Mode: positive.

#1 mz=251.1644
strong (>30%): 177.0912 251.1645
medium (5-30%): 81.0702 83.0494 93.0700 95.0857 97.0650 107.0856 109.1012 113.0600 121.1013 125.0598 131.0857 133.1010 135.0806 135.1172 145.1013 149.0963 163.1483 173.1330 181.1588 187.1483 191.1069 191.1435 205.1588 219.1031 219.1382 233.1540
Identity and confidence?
Ion formula C15H23O3+; adduct and structure open. Estimated probability 1.00. Elutes at 8.6 min.
Peak formulas, by exact mass: 81.0702: C6H9+; 83.0494: C5H7O+; 93.0700: C7H9+; 95.0857: C7H11+; 97.0650: C6H9O+; 107.0856: C8H11+; 109.1012: C8H13+; 113.0600: C6H9O2+; 121.1013: C9H13+; 125.0598: C7H9O2+; 131.0857: C10H11+; 133.1010: C10H13+; 135.0806: C9H11O+; 135.1172: C10H15+; 145.1013: C11H13+; 149.0963: C10H13O+; 163.1483: C12H19+; 173.1330: C13H17+; 177.0912: C11H13O2+; 181.1588: C12H21O+; 187.1483: C14H19+; 191.1069: C12H15O2+; 191.1435: C13H19O+; 205.1588: C14H21O+; 219.1382: C14H19O2+; 233.1540: C15H21O2+; 251.1645: precursor

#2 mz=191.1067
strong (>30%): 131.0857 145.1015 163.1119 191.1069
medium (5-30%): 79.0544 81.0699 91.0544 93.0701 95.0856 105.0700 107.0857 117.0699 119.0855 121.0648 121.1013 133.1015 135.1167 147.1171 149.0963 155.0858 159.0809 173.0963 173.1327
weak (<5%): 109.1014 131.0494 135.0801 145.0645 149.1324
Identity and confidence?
Ion formula C12H15O2+; adduct and structure open. Estimated probability 1.00. Elutes at 8.6 min.
Peak formulas, by exact mass: 79.0544: C6H7+; 81.0699: C6H9+; 91.0544: C7H7+; 93.0701: C7H9+; 95.0856: C7H11+; 105.0700: C8H9+; 107.0857: C8H11+; 109.1014: C8H13+; 117.0699: C9H9+; 119.0855: C9H11+; 121.0648: C8H9O+; 121.1013: C9H13+; 131.0494: C9H7O+; 131.0857: C10H11+; 133.1015: C10H13+; 135.0801: C9H11O+; 135.1167: C10H15+; 145.0645: C10H9O+; 145.1015: C11H13+; 147.1171: C11H15+; 149.0963: C10H13O+; 155.0858: C12H11+; 159.0809: C11H11O+; 163.1119: C11H15O+; 173.0963: C12H13O+; 191.1069: precursor

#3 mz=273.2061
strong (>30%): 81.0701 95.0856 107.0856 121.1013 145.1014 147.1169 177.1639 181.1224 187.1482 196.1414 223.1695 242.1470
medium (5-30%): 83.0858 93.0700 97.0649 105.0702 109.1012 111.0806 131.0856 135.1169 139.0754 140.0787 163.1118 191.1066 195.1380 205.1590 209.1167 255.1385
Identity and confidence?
Ion C15H29O4+, likely [M+H]+ of C15H28O4; structure open. Estimated probability 0.97. Elutes at 8.6 min.
Peak formulas, by exact mass: 81.0701: C6H9+; 83.0858: C6H11+; 93.0700: C7H9+; 95.0856: C7H11+; 97.0649: C6H9O+; 105.0702: C8H9+; 107.0856: C8H11+; 109.1012: C8H13+; 111.0806: C7H11O+; 121.1013: C9H13+; 131.0856: C10H11+; 135.1169: C10H15+; 139.0754: C8H11O2+; 145.1014: C11H13+; 147.1169: C11H15+; 177.1639: C13H21+; 187.1482: C14H19+; 195.1380: C12H19O2+; 205.1590: C14H21O+; 223.1695: C14H23O2+

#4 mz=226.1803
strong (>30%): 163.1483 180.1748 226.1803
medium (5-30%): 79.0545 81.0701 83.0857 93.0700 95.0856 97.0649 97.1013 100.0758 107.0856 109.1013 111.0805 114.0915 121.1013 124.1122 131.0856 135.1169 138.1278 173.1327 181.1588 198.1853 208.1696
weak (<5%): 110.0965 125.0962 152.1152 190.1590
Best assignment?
Level 3: related to the [M+H-H2O]+ ion of Brassylic acid, O=C(O)CCCCCCCCCCCC(=O)O, with +HN -O (-0.9840 Da). That gives C13H24NO2+. Reads as O replaced by NH (such as acid to amide). Treat the relationship as a lead only. Elutes at 8.5 min.
Peak formulas, by exact mass: 79.0545: C6H7+; 81.0701: C6H9+; 83.0857: C6H11+; 93.0700: C7H9+; 95.0856: C7H11+; 97.0649: C6H9O+; 97.1013: C7H13+; 100.0758: C5H10NO+; 107.0856: C8H11+; 109.1013: C8H13+; 110.0965: C7H12N+; 111.0805: C7H11O+; 114.0915: C6H12NO+; 121.1013: C9H13+; 124.1122: C8H14N+; 125.0962: C8H13O+; 131.0856: C10H11+; 135.1169: C10H15+; 138.1278: C9H16N+; 163.1483: C12H19+; 173.1327: C13H17+; 180.1748: C12H22N+; 181.1588: C12H21O+; 190.1590: C13H20N+; 208.1696: C13H22NO+; 226.1803: precursor

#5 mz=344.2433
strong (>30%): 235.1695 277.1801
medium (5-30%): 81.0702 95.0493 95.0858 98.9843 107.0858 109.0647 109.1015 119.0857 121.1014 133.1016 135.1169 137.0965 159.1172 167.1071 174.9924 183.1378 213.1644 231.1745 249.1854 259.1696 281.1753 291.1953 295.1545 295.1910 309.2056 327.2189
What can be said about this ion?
Ion C18H34NO5+, likely [M+NH4]+ of C18H30O5; structure open. Estimated probability 0.97. Elutes at 8.8 min.
Peak formulas, by exact mass: 81.0702: C6H9+; 95.0493: C6H7O+; 95.0858: C7H11+; 107.0858: C8H11+; 109.0647: C7H9O+; 109.1015: C8H13+; 119.0857: C9H11+; 121.1014: C9H13+; 133.1016: C10H13+; 135.1169: C10H15+; 137.0965: C9H13O+; 159.1172: C12H15+; 167.1071: C10H15O2+; 183.1378: C11H19O2+; 213.1644: C16H21+; 231.1745: C16H23O+; 235.1695: C15H23O2+; 249.1854: C16H25O2+; 259.1696: C17H23O2+; 277.1801: C17H25O3+; 281.1753: C16H25O4+; 291.1953: C18H27O3+; 295.1910: C17H27O4+; 309.2056: C18H29O4+

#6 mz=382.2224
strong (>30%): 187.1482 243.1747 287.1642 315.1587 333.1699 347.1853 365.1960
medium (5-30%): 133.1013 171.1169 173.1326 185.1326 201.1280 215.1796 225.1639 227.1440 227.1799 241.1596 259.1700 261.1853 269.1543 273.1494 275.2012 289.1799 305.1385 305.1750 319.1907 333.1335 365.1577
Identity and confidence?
Ion C20H32NO6+, likely [M+NH4]+ of C20H28O6; structure open. Estimated probability 0.99. Elutes at 8.7 min.
Peak formulas, by exact mass: 133.1013: C10H13+; 171.1169: C13H15+; 173.1326: C13H17+; 185.1326: C14H17+; 187.1482: C14H19+; 201.1280: C14H17O+; 215.1796: C16H23+; 225.1639: C17H21+; 227.1799: C17H23+; 241.1596: C17H21O+; 243.1747: C17H23O+; 259.1700: C17H23O2+; 261.1853: C17H25O2+; 269.1543: C18H21O2+; 273.1494: C17H21O3+; 275.2012: C18H27O2+; 287.1642: C18H23O3+; 289.1799: C18H25O3+; 305.1385: C17H21O5+; 305.1750: C18H25O4+; 315.1587: C19H23O4+; 319.1907: C19H27O4+; 333.1699: C19H25O5+; 347.1853: C20H27O5+; 365.1960: C20H29O6+

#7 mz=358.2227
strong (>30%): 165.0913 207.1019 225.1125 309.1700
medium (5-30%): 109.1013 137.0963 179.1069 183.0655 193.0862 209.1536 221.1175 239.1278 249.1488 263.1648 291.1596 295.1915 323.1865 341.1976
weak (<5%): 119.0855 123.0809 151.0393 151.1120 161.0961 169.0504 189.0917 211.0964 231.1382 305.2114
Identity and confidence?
Ion C18H32NO6+, likely [M+NH4]+ of C18H28O6; structure open. Estimated probability 0.99. Elutes at 8.8 min.
Peak formulas, by exact mass: 109.1013: C8H13+; 119.0855: C9H11+; 137.0963: C9H13O+; 151.0393: C8H7O3+; 161.0961: C11H13O+; 165.0913: C10H13O2+; 179.1069: C11H15O2+; 183.0655: C9H11O4+; 193.0862: C11H13O3+; 209.1536: C13H21O2+; 211.0964: C11H15O4+; 225.1125: C12H17O4+; 239.1278: C13H19O4+; 249.1488: C15H21O3+; 263.1648: C16H23O3+; 291.1596: C17H23O4+; 295.1915: C17H27O4+; 309.1700: C17H25O5+; 323.1865: C18H27O5+

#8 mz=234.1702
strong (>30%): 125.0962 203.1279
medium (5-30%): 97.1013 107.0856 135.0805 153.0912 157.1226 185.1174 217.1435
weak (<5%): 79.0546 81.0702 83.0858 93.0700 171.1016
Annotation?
Ion formula C11H24NO4+; adduct and structure open. Class: Fatty Acyls. Estimated probability 1.00. Elutes at 8.7 min.
Peak formulas, by exact mass: 83.0858: C6H11+; 97.1013: C7H13+; 107.0856: C8H11+; 125.0962: C8H13O+; 135.0805: C9H11O+; 153.0912: C9H13O2+; 157.1226: C9H17O2+; 185.1174: C10H17O3+; 203.1279: C10H19O4+; 217.1435: C11H21O4+

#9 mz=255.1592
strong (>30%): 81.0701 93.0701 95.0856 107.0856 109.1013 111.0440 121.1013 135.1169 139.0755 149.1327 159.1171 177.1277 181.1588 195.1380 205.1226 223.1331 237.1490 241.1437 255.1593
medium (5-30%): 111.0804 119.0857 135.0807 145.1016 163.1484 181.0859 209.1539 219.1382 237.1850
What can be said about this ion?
Ion formula C14H23O4+; adduct and structure open. Estimated probability 1.00. Elutes at 8.6 min.
Peak formulas, by exact mass: 81.0701: C6H9+; 93.0701: C7H9+; 95.0856: C7H11+; 107.0856: C8H11+; 109.1013: C8H13+; 111.0440: C6H7O2+; 111.0804: C7H11O+; 119.0857: C9H11+; 121.1013: C9H13+; 135.0807: C9H11O+; 135.1169: C10H15+; 139.0755: C8H11O2+; 145.1016: C11H13+; 149.1327: C11H17+; 159.1171: C12H15+; 163.1484: C12H19+; 177.1277: C12H17O+; 181.0859: C10H13O3+; 181.1588: C12H21O+; 195.1380: C12H19O2+; 205.1226: C13H17O2+; 209.1539: C13H21O2+; 219.1382: C14H19O2+; 223.1331: C13H19O3+; 237.1490: C14H21O3+; 241.1437: C13H21O4+; 255.1593: precursor

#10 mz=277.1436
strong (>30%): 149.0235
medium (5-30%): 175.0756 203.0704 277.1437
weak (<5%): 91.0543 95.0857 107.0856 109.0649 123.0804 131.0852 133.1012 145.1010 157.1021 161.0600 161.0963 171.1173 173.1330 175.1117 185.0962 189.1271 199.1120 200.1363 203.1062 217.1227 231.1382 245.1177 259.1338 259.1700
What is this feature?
Ion formula C16H21O4+; adduct and structure open. Estimated probability 1.00. Elutes at 8.7 min.
Peak formulas, by exact mass: 149.0235: C8H5O3+; 161.0600: C10H9O2+; 175.0756: C11H11O2+; 203.0704: C12H11O3+; 217.1227: C14H17O2+; 277.1437: precursor

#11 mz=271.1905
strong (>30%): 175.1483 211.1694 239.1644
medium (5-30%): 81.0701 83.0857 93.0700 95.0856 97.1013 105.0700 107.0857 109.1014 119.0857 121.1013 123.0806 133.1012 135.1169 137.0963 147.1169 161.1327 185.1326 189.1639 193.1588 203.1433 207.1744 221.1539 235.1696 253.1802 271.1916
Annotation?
Ion C15H27O4+, likely [M+H]+ of C15H26O4; structure open. Estimated probability 0.96. Elutes at 8.7 min.
Peak formulas, by exact mass: 81.0701: C6H9+; 83.0857: C6H11+; 93.0700: C7H9+; 95.0856: C7H11+; 97.1013: C7H13+; 105.0700: C8H9+; 107.0857: C8H11+; 109.1014: C8H13+; 119.0857: C9H11+; 121.1013: C9H13+; 123.0806: C8H11O+; 133.1012: C10H13+; 135.1169: C10H15+; 137.0963: C9H13O+; 147.1169: C11H15+; 161.1327: C12H17+; 175.1483: C13H19+; 185.1326: C14H17+; 189.1639: C14H21+; 193.1588: C13H21O+; 203.1433: C14H19O+; 207.1744: C14H23O+; 211.1694: C13H23O2+; 221.1539: C14H21O2+; 235.1696: C15H23O2+; 239.1644: C14H23O3+; 253.1802: C15H25O3+; 271.1916: precursor

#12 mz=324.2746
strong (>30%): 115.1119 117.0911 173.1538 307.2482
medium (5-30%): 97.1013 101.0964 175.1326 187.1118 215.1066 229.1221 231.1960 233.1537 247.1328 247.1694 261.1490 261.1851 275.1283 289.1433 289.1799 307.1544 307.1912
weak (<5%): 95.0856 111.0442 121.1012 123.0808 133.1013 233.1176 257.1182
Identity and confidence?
Ion C16H38NO5+, likely [M+NH4]+ of C16H34O5; structure open. Class: Organooxygen compounds. Estimated probability 0.98. Elutes at 8.5 min.
Structure candidates for C16H34O5 [M+NH4]+, most likely first: 0.09 CCCCOCC(C)OCC(C)OCC(C)OCC(C)O; 0.08 3-[3-[3-(3-butoxypropoxy)propoxy]propoxy]propan-1-ol, CCCCOCCCOCCCOCCCOCCCO; 0.83 none of these
Peak formulas, by exact mass: 95.0856: C7H11+; 97.1013: C7H13+; 101.0964: C6H13O+; 111.0442: C6H7O2+; 115.1119: C7H15O+; 117.0911: C6H13O2+; 121.1012: C9H13+; 123.0808: C8H11O+; 133.1013: C10H13+; 173.1538: C10H21O2+; 175.1326: C9H19O3+; 231.1960: C13H27O3+; 307.2482: C16H35O5+

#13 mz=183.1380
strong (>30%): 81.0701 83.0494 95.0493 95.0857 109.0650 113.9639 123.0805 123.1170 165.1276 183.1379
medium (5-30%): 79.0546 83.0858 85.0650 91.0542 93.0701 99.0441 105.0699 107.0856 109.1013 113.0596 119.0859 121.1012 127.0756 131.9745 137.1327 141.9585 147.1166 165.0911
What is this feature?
Ion formula C11H19O2+; adduct and structure open. Estimated probability 1.00. Elutes at 8.5 min.
Peak formulas, by exact mass: 79.0546: C6H7+; 81.0701: C6H9+; 83.0494: C5H7O+; 83.0858: C6H11+; 85.0650: C5H9O+; 91.0542: C7H7+; 93.0701: C7H9+; 95.0493: C6H7O+; 95.0857: C7H11+; 99.0441: C5H7O2+; 105.0699: C8H9+; 107.0856: C8H11+; 109.0650: C7H9O+; 109.1013: C8H13+; 113.0596: C6H9O2+; 119.0859: C9H11+; 121.1012: C9H13+; 123.0805: C8H11O+; 123.1170: C9H15+; 127.0756: C7H11O2+; 137.1327: C10H17+; 147.1166: C11H15+; 165.1276: C11H17O+; 183.1379: precursor

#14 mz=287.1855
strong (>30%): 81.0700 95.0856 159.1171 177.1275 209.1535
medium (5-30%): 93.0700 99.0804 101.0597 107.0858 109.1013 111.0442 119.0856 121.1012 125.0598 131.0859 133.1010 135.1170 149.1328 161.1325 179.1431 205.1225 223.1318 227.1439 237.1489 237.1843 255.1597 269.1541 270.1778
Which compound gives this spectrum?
Ion C15H27O5+, likely [M+H]+ of C15H26O5; structure open. Estimated probability 0.94. Elutes at 8.7 min.
Peak formulas, by exact mass: 81.0700: C6H9+; 93.0700: C7H9+; 95.0856: C7H11+; 99.0804: C6H11O+; 101.0597: C5H9O2+; 107.0858: C8H11+; 109.1013: C8H13+; 111.0442: C6H7O2+; 119.0856: C9H11+; 121.1012: C9H13+; 125.0598: C7H9O2+; 131.0859: C10H11+; 133.1010: C10H13+; 135.1170: C10H15+; 149.1328: C11H17+; 159.1171: C12H15+; 161.1325: C12H17+; 177.1275: C12H17O+; 179.1431: C12H19O+; 205.1225: C13H17O2+; 209.1535: C13H21O2+; 237.1489: C14H21O3+; 255.1597: C14H23O4+

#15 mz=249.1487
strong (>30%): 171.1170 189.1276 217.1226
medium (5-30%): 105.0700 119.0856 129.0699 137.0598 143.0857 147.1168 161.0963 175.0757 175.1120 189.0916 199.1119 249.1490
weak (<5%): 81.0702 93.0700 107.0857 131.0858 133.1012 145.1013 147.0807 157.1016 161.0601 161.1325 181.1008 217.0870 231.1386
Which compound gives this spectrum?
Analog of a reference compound (CC1C(=O)OC2C1CCC1(C)C(=O)C(=O)C(O)C(C)C21); mass difference -31.9898, -O2. Likely C15H20O3, observed as [M+H]+. The scaffold is a hypothesis. Elutes at 8.7 min.
Peak formulas, by exact mass: 93.0700: C7H9+; 105.0700: C8H9+; 107.0857: C8H11+; 119.0856: C9H11+; 129.0699: C10H9+; 131.0858: C10H11+; 133.1012: C10H13+; 143.0857: C11H11+; 145.1013: C11H13+; 147.0807: C10H11O+; 147.1168: C11H15+; 157.1016: C12H13+; 161.0963: C11H13O+; 161.1325: C12H17+; 171.1170: C13H15+; 175.0757: C11H11O2+; 175.1120: C12H15O+; 189.0916: C12H13O2+; 189.1276: C13H17O+; 199.1119: C14H15O+; 217.1226: C14H17O2+; 231.1386: C15H19O2+; 249.1490: precursor

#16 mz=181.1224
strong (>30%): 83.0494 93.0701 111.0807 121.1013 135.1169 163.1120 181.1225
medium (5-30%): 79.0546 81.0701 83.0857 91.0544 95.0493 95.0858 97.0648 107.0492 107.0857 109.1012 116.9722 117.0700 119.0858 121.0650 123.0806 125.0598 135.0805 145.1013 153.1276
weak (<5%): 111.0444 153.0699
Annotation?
Ion formula C11H17O2+; adduct and structure open. Estimated probability 1.00. Elutes at 8.6 min.
Peak formulas, by exact mass: 79.0546: C6H7+; 81.0701: C6H9+; 83.0494: C5H7O+; 83.0857: C6H11+; 91.0544: C7H7+; 93.0701: C7H9+; 95.0493: C6H7O+; 95.0858: C7H11+; 97.0648: C6H9O+; 107.0492: C7H7O+; 107.0857: C8H11+; 109.1012: C8H13+; 111.0444: C6H7O2+; 111.0807: C7H11O+; 117.0700: C9H9+; 119.0858: C9H11+; 121.0650: C8H9O+; 121.1013: C9H13+; 123.0806: C8H11O+; 125.0598: C7H9O2+; 135.0805: C9H11O+; 135.1169: C10H15+; 145.1013: C11H13+; 153.1276: C10H17O+; 163.1120: C11H15O+; 181.1225: precursor

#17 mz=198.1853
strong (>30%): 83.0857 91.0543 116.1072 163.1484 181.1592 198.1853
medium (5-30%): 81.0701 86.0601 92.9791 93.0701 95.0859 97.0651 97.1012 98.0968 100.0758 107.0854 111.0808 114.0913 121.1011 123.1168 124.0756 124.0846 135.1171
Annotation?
Ion formula C12H24NO+; adduct and structure open. Estimated probability 1.00. Elutes at 8.5 min.
Structure candidates for C12H25NO2 [M+H-H2O]+, most likely first: 0.07 3-hydroxydodecanamide, CCCCCCCCCC(O)CC(N)=O; 0.03 CCCCCCC(O)CCCCC(N)=O (in silico); 0.90 none of these
Peak formulas, by exact mass: 81.0701: C6H9+; 83.0857: C6H11+; 86.0601: C4H8NO+; 91.0543: C7H7+; 93.0701: C7H9+; 95.0859: C7H11+; 97.0651: C6H9O+; 97.1012: C7H13+; 98.0968: C6H12N+; 100.0758: C5H10NO+; 107.0854: C8H11+; 111.0808: C7H11O+; 114.0913: C6H12NO+; 116.1072: C6H14NO+; 121.1011: C9H13+; 123.1168: C9H15+; 135.1171: C10H15+; 163.1484: C12H19+; 181.1592: C12H21O+; 198.1853: precursor

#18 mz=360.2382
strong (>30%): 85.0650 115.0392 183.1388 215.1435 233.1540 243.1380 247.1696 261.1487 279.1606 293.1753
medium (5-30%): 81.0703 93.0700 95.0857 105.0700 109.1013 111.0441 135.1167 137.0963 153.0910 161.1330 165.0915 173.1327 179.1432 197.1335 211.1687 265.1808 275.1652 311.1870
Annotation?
Ion C18H34NO6+, likely [M+NH4]+ of C18H30O6; structure open. Estimated probability 0.97. Elutes at 8.7 min.
Peak formulas, by exact mass: 81.0703: C6H9+; 85.0650: C5H9O+; 93.0700: C7H9+; 95.0857: C7H11+; 105.0700: C8H9+; 109.1013: C8H13+; 111.0441: C6H7O2+; 115.0392: C5H7O3+; 135.1167: C10H15+; 137.0963: C9H13O+; 153.0910: C9H13O2+; 161.1330: C12H17+; 165.0915: C10H13O2+; 173.1327: C13H17+; 179.1432: C12H19O+; 183.1388: C11H19O2+; 197.1335: C15H17+; 211.1687: C13H23O2+; 215.1435: C15H19O+; 233.1540: C15H21O2+; 243.1380: C16H19O2+; 247.1696: C16H23O2+; 261.1487: C16H21O3+; 265.1808: C16H25O3+; 275.1652: C17H23O3+; 293.1753: C17H25O4+

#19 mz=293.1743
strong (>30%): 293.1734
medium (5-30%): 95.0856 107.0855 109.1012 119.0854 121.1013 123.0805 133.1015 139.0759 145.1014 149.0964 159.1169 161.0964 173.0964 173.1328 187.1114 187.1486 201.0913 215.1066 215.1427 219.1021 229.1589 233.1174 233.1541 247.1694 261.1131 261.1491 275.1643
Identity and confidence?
Ion formula C17H25O4+; adduct and structure open. Estimated probability 1.00. Elutes at 8.5 min.
Peak formulas, by exact mass: 95.0856: C7H11+; 107.0855: C8H11+; 109.1012: C8H13+; 119.0854: C9H11+; 121.1013: C9H13+; 123.0805: C8H11O+; 133.1015: C10H13+; 139.0759: C8H11O2+; 145.1014: C11H13+; 149.0964: C10H13O+; 159.1169: C12H15+; 161.0964: C11H13O+; 173.0964: C12H13O+; 173.1328: C13H17+; 187.1114: C13H15O+; 187.1486: C14H19+; 215.1066: C14H15O2+; 215.1427: C15H19O+; 219.1021: C13H15O3+; 229.1589: C16H21O+; 233.1174: C14H17O3+; 233.1541: C15H21O2+; 247.1694: C16H23O2+; 261.1491: C16H21O3+; 275.1643: C17H23O3+; 293.1734: precursor

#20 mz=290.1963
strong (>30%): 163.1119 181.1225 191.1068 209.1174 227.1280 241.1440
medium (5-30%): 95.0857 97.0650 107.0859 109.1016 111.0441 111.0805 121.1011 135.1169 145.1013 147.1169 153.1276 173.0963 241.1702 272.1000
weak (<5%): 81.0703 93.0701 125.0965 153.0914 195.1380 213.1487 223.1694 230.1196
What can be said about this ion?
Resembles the [M+NH4]+ spectrum of 4-Oxododecanedioic acid (O=C(O)CCCCCCCC(=O)CCC(=O)O, m/z 262.1649); the precursor differs by +C2H4. Ion C14H28NO5+, neutral C14H24O5. The formula is firmer than the structure. Elutes at 8.7 min.
Peak formulas, by exact mass: 93.0701: C7H9+; 95.0857: C7H11+; 97.0650: C6H9O+; 107.0859: C8H11+; 109.1016: C8H13+; 111.0441: C6H7O2+; 111.0805: C7H11O+; 121.1011: C9H13+; 125.0965: C8H13O+; 135.1169: C10H15+; 145.1013: C11H13+; 147.1169: C11H15+; 153.0914: C9H13O2+; 153.1276: C10H17O+; 163.1119: C11H15O+; 173.0963: C12H13O+; 181.1225: C11H17O2+; 191.1068: C12H15O2+; 209.1174: C12H17O3+; 227.1280: C12H19O4+

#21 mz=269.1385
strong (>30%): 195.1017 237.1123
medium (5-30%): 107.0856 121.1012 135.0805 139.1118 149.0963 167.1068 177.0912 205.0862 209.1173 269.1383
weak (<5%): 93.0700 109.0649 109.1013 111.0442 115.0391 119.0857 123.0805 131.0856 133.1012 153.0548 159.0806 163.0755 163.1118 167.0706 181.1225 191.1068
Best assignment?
Ion formula C14H21O5+; adduct and structure open. Estimated probability 1.00. Elutes at 8.5 min.
Peak formulas, by exact mass: 107.0856: C8H11+; 109.1013: C8H13+; 121.1012: C9H13+; 135.0805: C9H11O+; 139.1118: C9H15O+; 149.0963: C10H13O+; 167.1068: C10H15O2+; 177.0912: C11H13O2+; 195.1017: C11H15O3+; 205.0862: C12H13O3+; 209.1173: C12H17O3+; 237.1123: C13H17O4+; 269.1383: precursor

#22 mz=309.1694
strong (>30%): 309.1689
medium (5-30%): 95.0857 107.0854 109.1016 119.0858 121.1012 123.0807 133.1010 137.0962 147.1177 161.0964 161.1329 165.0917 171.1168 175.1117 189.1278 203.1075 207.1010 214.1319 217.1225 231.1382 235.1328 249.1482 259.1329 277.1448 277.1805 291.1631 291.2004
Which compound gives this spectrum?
Ion formula C17H25O5+; adduct and structure open. Estimated probability 0.99. Elutes at 8.8 min.
Peak formulas, by exact mass: 95.0857: C7H11+; 107.0854: C8H11+; 109.1016: C8H13+; 119.0858: C9H11+; 121.1012: C9H13+; 123.0807: C8H11O+; 133.1010: C10H13+; 137.0962: C9H13O+; 147.1177: C11H15+; 161.0964: C11H13O+; 161.1329: C12H17+; 165.0917: C10H13O2+; 171.1168: C13H15+; 175.1117: C12H15O+; 189.1278: C13H17O+; 203.1075: C13H15O2+; 207.1010: C12H15O3+; 217.1225: C14H17O2+; 231.1382: C15H19O2+; 235.1328: C14H19O3+; 249.1482: C15H21O3+; 259.1329: C16H19O3+; 309.1689: precursor

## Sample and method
Source given for the study: environmental samples
Preparation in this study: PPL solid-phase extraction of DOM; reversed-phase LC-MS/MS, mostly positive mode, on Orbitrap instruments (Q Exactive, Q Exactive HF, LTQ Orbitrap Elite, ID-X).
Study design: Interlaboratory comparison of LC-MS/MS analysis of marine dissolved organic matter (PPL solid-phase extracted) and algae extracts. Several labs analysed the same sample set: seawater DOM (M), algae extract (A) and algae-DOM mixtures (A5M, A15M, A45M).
Sample: extract: PPL solid-phase extraction; method: laboratory 1; material: algae extract 5% in marine DOM
Data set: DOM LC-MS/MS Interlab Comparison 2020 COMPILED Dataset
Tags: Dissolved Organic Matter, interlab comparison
